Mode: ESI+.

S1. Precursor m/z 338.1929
84.081	0.047 C5H10N+
184.169	1.000 C11H22NO+
185.173	0.075
226.951	0.034
240.966	0.070
273.019	0.140
285.018	0.088
303.029	0.031
338.194	0.164 C16H29NNaO5+ precursor
Best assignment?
C16H29NNaO5+; most likely C16H29NO5 as [M+Na]+. No structure assigned. Another ion of the same compound would help confirm this. It comes off at 85 s.

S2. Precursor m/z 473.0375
140.068	0.043
203.001	0.256
221.012	1.000 C8H5N4O2S+
239.022	0.616
257.033	0.108
265.002	0.250
283.012	0.900
284.017	0.033
301.022	0.174
455.028	0.100
473.038	0.089 C18H8F3N8O3S+ precursor
Best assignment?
The ion is best explained as C18H8F3N8O3S+. It comes off at 101 s.

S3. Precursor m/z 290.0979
68.049	0.032
70.065	0.061 C4H8N+
88.039	0.056 C3H6NO2+
114.055	0.042 C5H8NO2+
118.086	0.070 C5H12NO2+
119.090	0.047
141.066	0.170 C6H9N2O2+
142.050	0.340 C6H8NO3+
143.044	0.032
168.076	0.036
177.967	0.032
184.072	0.060 C7H10N3O3+
185.055	0.047 C7H9N2O4+
186.088	0.045 C7H12N3O3+
203.067	0.040 C7H11N2O5+
212.066	0.046 C8H10N3O4+
213.050	0.032
226.082	0.059 C9H12N3O4+
227.066	0.032
228.097	0.039
230.077	0.077 C8H12N3O5+
244.093	0.147 C9H14N3O5+
272.087	1.000 C10H14N3O6+
273.070	0.393
290.097	0.253 C10H16N3O7+ precursor
Which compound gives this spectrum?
Ion formula C10H16N3O7+; adduct and structure open. It comes off at 18 s.

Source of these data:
Organism: Alternaria
Acquired on: Q Exactive
Preparation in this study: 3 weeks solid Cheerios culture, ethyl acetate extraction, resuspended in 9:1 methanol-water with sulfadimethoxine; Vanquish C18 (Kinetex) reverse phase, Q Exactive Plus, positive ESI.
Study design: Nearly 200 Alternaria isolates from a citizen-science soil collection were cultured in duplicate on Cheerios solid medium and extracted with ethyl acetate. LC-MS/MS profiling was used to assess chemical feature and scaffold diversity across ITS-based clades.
Material: fungal culture extract
Time: 3 weeks
Extract: ethyl acetate
Method: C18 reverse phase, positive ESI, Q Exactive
Study: Chemical and Genetic Fungal Diversity
